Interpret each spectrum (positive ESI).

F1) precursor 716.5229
81.070 29 C6H9+
83.086 8 C6H11+
85.102 8 C6H13+
95.086 32 C7H11+
109.101 17 C8H13+
123.118 9
239.240 4
575.503 100 C37H67O4+ (loss of C2H8NO4P)
576.506 47
577.523 8
Call: [M+H]+ of PE 34:2, C39H74NO8P (rule-based lipid annotation). Eluted at 4.2 min.

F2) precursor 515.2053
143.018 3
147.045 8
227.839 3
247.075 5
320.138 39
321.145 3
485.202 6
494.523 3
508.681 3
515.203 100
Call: Unknown. Eluted at 4.3 min.

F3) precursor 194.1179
105.070 11 C8H9+ (loss of C3H7NO2)
113.964 10
131.974 6
133.065 14 C9H9O+ (loss of C2H7NO)
135.044 57 C8H7O2+ (loss of C3H9N)
150.055 11 C8H8NO2+ (loss of C3H8)
161.060 18
162.063 6
178.050 15
194.118 100 C11H16NO2+ (precursor)
Call: Ion formula C11H16NO2+; adduct and structure open. Confidence 0.99. Eluted at 4.3 min.
Chance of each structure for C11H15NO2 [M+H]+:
0.09 3,4-Methylenedioxy-N-methylamphetamine (MDMA), CNC(C)Cc1ccc2c(c1)OCO2
0.07 1,3-Benzodioxolylbutanamine, CCC(N)Cc1ccc2c(c1)OCO2
0.04 CCC(NC)c1ccc2c(c1)OCO2
0.80 none of these

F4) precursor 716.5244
81.070 27 C6H9+
83.086 9 C6H11+
85.102 7 C6H13+
93.071 7 C7H9+
95.086 30 C7H11+
109.101 14 C8H13+
123.117 14 C9H15+
575.504 100 C37H67O4+ (loss of C2H8NO4P)
576.507 52
577.519 8 C37H69O4+ (loss of C2H6NO4P)
Call: Fragments are those of a phosphatidylethanolamine. Mass fits PE 34:2, C39H74NO8P, as [M+H]+. Eluted at 4.3 min.

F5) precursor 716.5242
81.070 31 C6H9+
83.086 15 C6H11+
85.102 7 C6H13+
95.085 30 C7H11+
109.101 22 C8H13+
121.103 7
123.118 9
239.241 7
575.504 100 C37H67O4+ (loss of C2H8NO4P)
576.508 51
Call: Lipid: PE 34:2 (C39H74NO8P, [M+H]+). Eluted at 4.4 min.

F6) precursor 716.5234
81.070 29 C6H9+
85.102 9 C6H13+
95.086 38 C7H11+
109.102 16
123.118 11
147.044 28 C9H7O2+
353.144 11
575.504 100 C37H67O4+ (loss of C2H8NO4P)
576.506 48
577.523 11
Call: Fragments are those of a phosphatidylethanolamine. Mass fits PE 34:2, C39H74NO8P, as [M+H]+. Eluted at 4.5 min.

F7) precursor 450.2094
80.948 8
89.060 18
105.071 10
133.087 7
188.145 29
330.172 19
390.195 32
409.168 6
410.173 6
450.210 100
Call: Not annotated. Eluted at 4.5 min.

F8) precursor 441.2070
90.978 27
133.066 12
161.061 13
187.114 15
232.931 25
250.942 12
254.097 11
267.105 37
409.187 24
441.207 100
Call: No confident match or formula. Eluted at 4.5 min.

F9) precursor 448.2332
81.034 5 C5H5O+
107.086 2
111.045 2
129.056 3
133.065 100 C9H9O+
134.068 13
151.076 5 C9H11O2+
279.123 7 C15H19O5+ (loss of C9H15NO2)
297.132 27 C15H21O6+ (loss of C9H13NO)
298.137 5
Call: Likely formula C24H30O7 ([M+NH4]+, ion C24H34NO7+). Likely class: Benzene and substituted derivatives. Confidence 0.91. Eluted at 4.6 min.

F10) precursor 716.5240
81.071 29 C6H9+
83.086 11 C6H11+
85.102 10 C6H13+
95.086 24 C7H11+
109.101 16 C8H13+
123.118 11
147.046 8
306.284 8
575.504 100 C37H67O4+ (loss of C2H8NO4P)
576.506 49
Call: Fragments are those of a phosphatidylethanolamine. Mass fits PE 34:2, C39H74NO8P, as [M+H]+. Sum composition; the individual chains are not resolved. Eluted at 4.6 min.

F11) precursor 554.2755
137.061 23
161.062 23
223.079 18
267.105 19 C20H13N+•
317.159 23 C15H25O7+
409.188 27 C21H29O8+ (loss of C10H11N)
427.190 41 C28H27O4+ (loss of C3H13NO4)
441.205 100 C29H29O4+ (loss of C2H11NO4)
442.210 33
513.200 24
Call: Likely formula C31H36O8 ([M+NH4]+, ion C31H40NO8+). Confidence 0.90. Eluted at 4.6 min.

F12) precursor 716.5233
81.070 27 C6H9+
83.086 9 C6H11+
85.101 11 C6H13+
95.085 30 C7H11+
109.101 18 C8H13+
131.051 8
147.044 47 C9H7O2+
575.503 100 C37H67O4+ (loss of C2H8NO4P)
576.507 50
577.522 10 C37H69O4+ (loss of C2H6NO4P)
Call: Fragments are those of a phosphatidylethanolamine. Mass fits PE 34:2, C39H74NO8P, as [M+H]+. Only the total of carbons and double bonds is known. Eluted at 4.7 min.

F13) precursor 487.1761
91.055 5 C7H7+
119.049 10 C8H7O+
146.075 5
147.044 100 C9H7O2+
148.047 12
161.062 5
263.111 4
291.101 18 C19H15O3+ (loss of C10H12O4)
323.133 5
455.147 7 C28H23O6+ (loss of CH4O)
Call: Ion formula C29H27O7+; adduct and structure open. Confidence 0.94. Eluted at 4.7 min.

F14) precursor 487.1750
119.049 16 C8H7O+
119.086 22 C9H11+
131.049 20 C9H7O+
133.066 12
137.060 7 C8H9O2+
147.044 100 C9H7O2+
148.047 12
161.060 8 C10H9O2+
199.078 6
291.101 12 C19H15O3+ (loss of C10H12O4)
Call: Ion formula C29H27O7+; adduct and structure open. Confidence 0.94. Eluted at 4.8 min.

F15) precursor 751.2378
105.070 24 C8H9+
133.065 36 C9H9O+
147.046 19
161.060 100 C10H9O2+
193.086 30 C11H13O3+
215.068 39 C11H12NaO3+
395.111 45
437.196 26 C26H29O6+
587.191 33
588.204 20
Call: Likely formula C40H40O13 ([M+Na]+, ion C40H40NaO13+). Confidence 0.94. Eluted at 4.9 min.

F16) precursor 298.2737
81.070 25 C6H9+
93.070 12 C7H9+
95.085 24 C7H11+
109.101 13 C8H13+ (loss of C10H23NO2)
121.101 11 C9H13+ (loss of C9H23NO2)
250.253 9 C17H32N+ (loss of CH4O2)
279.231 16
280.236 11
280.263 100 C18H34NO+ (loss of H2O)
281.266 27
Call: Ion formula C18H36NO2+; adduct and structure open. Confidence 1.00. Eluted at 4.9 min.

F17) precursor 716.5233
81.070 30 C6H9+
83.086 11 C6H11+
85.101 9 C6H13+
95.086 28 C7H11+
109.101 16 C8H13+
117.091 10 C6H13O2+
147.044 8 C9H7O2+
575.503 100 C37H67O4+ (loss of C2H8NO4P)
576.507 51
577.512 10
Call: Fragments are those of a phosphatidylethanolamine. Mass fits PE 34:2, C39H74NO8P, as [M+H]+. Eluted at 4.9 min.

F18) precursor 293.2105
81.070 14 C6H9+
93.070 12 C7H9+
105.070 14 C8H9+ (loss of C10H20O3)
133.101 18 C10H13+ (loss of C8H16O3)
147.117 13 C11H15+ (loss of C7H14O3)
151.112 11 C10H15O+ (loss of C8H14O2)
257.190 15 C18H25O+ (loss of 2 H2O)
275.200 100 C18H27O2+ (loss of H2O)
276.203 25
293.210 27 C18H29O3+ (precursor)
Call: Ion formula C18H29O3+; adduct and structure open. Confidence 1.00. Eluted at 5.0 min.

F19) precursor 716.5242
81.070 31 C6H9+
83.086 11 C6H11+
85.101 9 C6H13+
93.070 8 C7H9+
95.085 31 C7H11+
109.101 15 C8H13+
123.117 11 C9H15+
575.503 100 C37H67O4+ (loss of C2H8NO4P)
576.507 51
577.511 9
Call: [M+H]+ of PE 34:2, C39H74NO8P (rule-based lipid annotation). Only the total of carbons and double bonds is known. Eluted at 5.0 min.

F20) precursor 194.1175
95.049 10 C6H7O+ (loss of C5H9NO)
107.049 4 C7H7O+ (loss of C4H9NO)
113.964 13
131.974 7
135.044 55 C8H7O2+ (loss of C3H9N)
136.047 5
150.055 13 C8H8NO2+ (loss of C3H8)
167.070 12
178.050 17
194.117 100 C11H16NO2+ (precursor)
Call: Ion formula C11H16NO2+; adduct and structure open. Confidence 0.97. Eluted at 5.1 min.

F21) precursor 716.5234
81.070 37 C6H9+
83.086 13 C6H11+
85.101 11 C6H13+
93.070 8 C7H9+
95.085 38 C7H11+
97.101 9 C7H13+
109.101 21 C8H13+
123.117 11 C9H15+
575.503 100 C37H67O4+ (loss of C2H8NO4P)
576.507 52
Call: Ion formula C39H75NO8P+; adduct and structure open. Likely class: Glycerophospholipids. Confidence 1.00. Eluted at 5.1 min.

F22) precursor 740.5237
81.070 58 C6H9+
93.070 18 C7H9+
95.086 53 C7H11+
109.101 23 C8H13+
306.278 27 C20H36NO+
308.294 30 C20H38NO+
337.274 20 C21H37O3+
599.503 100 C39H67O4+ (loss of C2H8NO4P)
600.506 58
601.518 55 C39H69O4+ (loss of C2H6NO4P)
Call: Ion formula C41H75NO8P+; adduct and structure open. Likely class: Glycerophospholipids. Confidence 0.92. Eluted at 5.2 min.

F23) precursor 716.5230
81.070 34 C6H9+
83.086 12 C6H11+
85.101 10 C6H13+
95.085 35 C7H11+
97.101 8 C7H13+
109.101 20 C8H13+
123.117 9 C9H15+
575.503 100 C37H67O4+ (loss of C2H8NO4P)
576.507 50
577.511 10
Call: phosphatidylethanolamine; PE 34:2; C39H74NO8P; [M+H]+. Eluted at 5.2 min.

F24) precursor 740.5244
81.070 56 C6H9+
93.070 18 C7H9+
95.085 49 C7H11+
109.101 25 C8H13+
306.278 39 C20H36NO+
308.294 15 C20H38NO+
337.273 19 C21H37O3+
599.503 100 C39H67O4+ (loss of C2H8NO4P)
600.506 51
601.516 27 C39H69O4+ (loss of C2H6NO4P)
Call: PE 36:4, C41H74NO8P, [M+H]+; phosphatidylethanolamine by its class-specific fragments. Sum composition; the individual chains are not resolved. Eluted at 5.3 min.

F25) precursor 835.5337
81.070 42 C6H9+
83.086 18 C6H11+
85.101 12 C6H13+
95.086 44 C7H11+
97.101 11 C7H13+
109.101 23 C8H13+
184.073 13 C9H12O4+•
575.504 100 C37H67O4+
576.507 50
577.515 18
Call: Likely formula C43H79O13P ([M+H]+, ion C43H80O13P+). Likely class: Glycerophospholipids. Confidence 0.97. Eluted at 5.3 min.

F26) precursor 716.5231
81.070 34 C6H9+
83.086 11 C6H11+
85.101 10 C6H13+
95.086 33 C7H11+
97.101 8 C7H13+
109.101 18 C8H13+
123.117 10 C9H15+
575.503 100 C37H67O4+ (loss of C2H8NO4P)
576.507 51
577.512 9
Call: phosphatidylethanolamine; PE 34:2; C39H74NO8P; [M+H]+. Only the total of carbons and double bonds is known. Eluted at 5.3 min.

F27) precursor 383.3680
81.070 65 C6H9+
95.086 72 C7H11+
107.086 35 C8H11+
109.101 71 C8H13+
135.117 56 C10H15+
147.117 89 C11H15+
149.133 37 C11H17+
161.133 78 C12H17+
175.148 35 C13H19+
383.368 100 C28H47+ (precursor)
Call: Ion formula C28H47+; adduct and structure open. Likely class: Steroids and steroid derivatives. Confidence 1.00. Eluted at 5.3 min.
Chance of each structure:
0.26 Campesterol, CC(C)C(C)CCC(C)C1CCC2C3CC=C4CC(O)CCC4(C)C3CCC12C as [M+H-H2O]+
0.04 6alpha-hydroxycampestanol, CC(C)C(C)CCC(C)C1CCC2C3CC(O)C4CC(O)CCC4(C)C3CCC12C as [M+H-2H2O]+
0.70 none of these

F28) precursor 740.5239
81.070 64 C6H9+
93.070 19 C7H9+
95.086 55 C7H11+
109.101 25 C8H13+
123.117 15 C9H15+
306.279 49 C20H36NO+
337.273 21 C21H37O3+
599.504 100 C39H67O4+ (loss of C2H8NO4P)
600.507 52
601.515 17
Call: PE 36:4, C41H74NO8P, [M+H]+; phosphatidylethanolamine by its class-specific fragments. Eluted at 5.4 min.

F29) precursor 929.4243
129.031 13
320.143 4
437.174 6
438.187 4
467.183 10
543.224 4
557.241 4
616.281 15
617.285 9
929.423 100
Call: Unknown. Eluted at 5.4 min.

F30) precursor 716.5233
81.070 35 C6H9+
83.086 12 C6H11+
85.101 9 C6H13+
95.086 35 C7H11+
97.101 8 C7H13+
109.101 19 C8H13+
123.117 11 C9H15+
575.503 100 C37H67O4+ (loss of C2H8NO4P)
576.507 49
577.511 9
Call: Ion formula C39H75NO8P+; adduct and structure open. Likely class: Glycerophospholipids. Confidence 1.00. Eluted at 5.4 min.

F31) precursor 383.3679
81.070 46 C6H9+
95.086 56 C7H11+
109.101 59 C8H13+
121.101 26 C9H13+
135.117 58 C10H15+
147.117 79 C11H15+
149.133 30 C11H17+
161.133 71 C12H17+
175.148 29 C13H19+
383.367 100 C28H47+ (precursor)
Call: Ion formula C28H47+; adduct and structure open. Confidence 1.00. Eluted at 5.4 min.
Chance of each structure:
0.26 Campesterol, CC(C)C(C)CCC(C)C1CCC2C3CC=C4CC(O)CCC4(C)C3CCC12C as [M+H-H2O]+
0.04 6alpha-hydroxycampestanol, CC(C)C(C)CCC(C)C1CCC2C3CC(O)C4CC(O)CCC4(C)C3CCC12C as [M+H-2H2O]+
0.70 none of these

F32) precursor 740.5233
81.070 54 C6H9+
93.070 16 C7H9+
95.086 44 C7H11+
109.101 21 C8H13+
123.117 13 C9H15+
306.278 41 C20H36NO+
337.273 17 C21H37O3+
599.503 100 C39H67O4+ (loss of C2H8NO4P)
600.507 52
601.513 13
Call: [M+H]+ of PE 36:4, C41H74NO8P (rule-based lipid annotation). Eluted at 5.5 min.

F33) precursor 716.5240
81.070 38 C6H9+
83.086 15 C6H11+
85.101 12 C6H13+
93.070 9 C7H9+
95.086 39 C7H11+
109.101 20 C8H13+
123.117 11 C9H15+
575.504 100 C37H67O4+ (loss of C2H8NO4P)
576.507 50
577.512 10
Call: Lipid: PE 34:2 (C39H74NO8P, [M+H]+). Eluted at 5.5 min.

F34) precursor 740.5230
81.070 49 C6H9+
93.070 14 C7H9+
95.086 40 C7H11+
109.101 19 C8H13+
123.117 12 C9H15+
306.278 31 C20H36NO+
337.273 15 C21H37O3+
599.503 100 C39H67O4+ (loss of C2H8NO4P)
600.507 55
601.512 13
Call: [M+H]+ of PE 36:4, C41H74NO8P (rule-based lipid annotation). Eluted at 5.6 min.

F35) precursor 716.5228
81.070 33 C6H9+
83.086 11 C6H11+
89.060 18
95.086 36 C7H11+
109.101 18 C8H13+
123.117 11 C9H15+
133.086 20
575.504 100 C37H67O4+ (loss of C2H8NO4P)
576.507 50
577.512 9
Call: phosphatidylethanolamine; PE 34:2; C39H74NO8P; [M+H]+. Eluted at 5.6 min.

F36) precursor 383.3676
81.070 43 C6H9+
95.086 56 C7H11+
97.101 26 C7H13+
109.101 52 C8H13+
135.117 51 C10H15+
147.117 80 C11H15+
149.133 29 C11H17+
161.133 63 C12H17+
175.148 31 C13H19+
383.368 100 C28H47+ (precursor)
Call: Ion formula C28H47+; adduct and structure open. Likely class: Steroids and steroid derivatives. Confidence 1.00. Eluted at 5.6 min.
Chance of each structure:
0.26 Campesterol, CC(C)C(C)CCC(C)C1CCC2C3CC=C4CC(O)CCC4(C)C3CCC12C as [M+H-H2O]+
0.04 6alpha-hydroxycampestanol, CC(C)C(C)CCC(C)C1CCC2C3CC(O)C4CC(O)CCC4(C)C3CCC12C as [M+H-2H2O]+
0.70 none of these

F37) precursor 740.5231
81.070 67 C6H9+
93.070 21 C7H9+
95.086 58 C7H11+
109.101 27 C8H13+
121.101 15 C9H13+
123.117 16 C9H15+
306.278 49 C20H36NO+
337.273 20 C21H37O3+
599.503 100 C39H67O4+ (loss of C2H8NO4P)
600.507 52
Call: Lipid: PE 36:4 (C41H74NO8P, [M+H]+). Only the total of carbons and double bonds is known. Eluted at 5.7 min.

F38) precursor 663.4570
327.078 25 C18H16O4P+
383.141 44 C22H24O4P+
439.203 63 C26H32O4P+
440.207 19
495.266 100 C30H40O4P+ (loss of C12H24)
496.269 40
551.328 50 C34H48O4P+ (loss of C8H16)
552.332 23
607.391 27 C38H56O4P+ (loss of C4H8)
608.395 14
Call: Tris(2,4-di-tert-butylphenyl)phosphate, C42H63O4P, [M+H]+, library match (level 2). SMILES CC(C)(C)c1ccc(OP(=O)(Oc2ccc(C(C)(C)C)cc2C(C)(C)C)Oc2ccc(C(C)(C)C)cc2C(C)(C)C)c(C(C)(C)C)c1. Eluted at 5.7 min.

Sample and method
Organism: Zea mays with Bacillus subtilis
Mass spectrometer: Q-Exactive
Preparation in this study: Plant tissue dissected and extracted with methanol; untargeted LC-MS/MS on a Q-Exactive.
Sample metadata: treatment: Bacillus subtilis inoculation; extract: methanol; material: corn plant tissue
Study: Corn-Bacillus Interaction V
Tags: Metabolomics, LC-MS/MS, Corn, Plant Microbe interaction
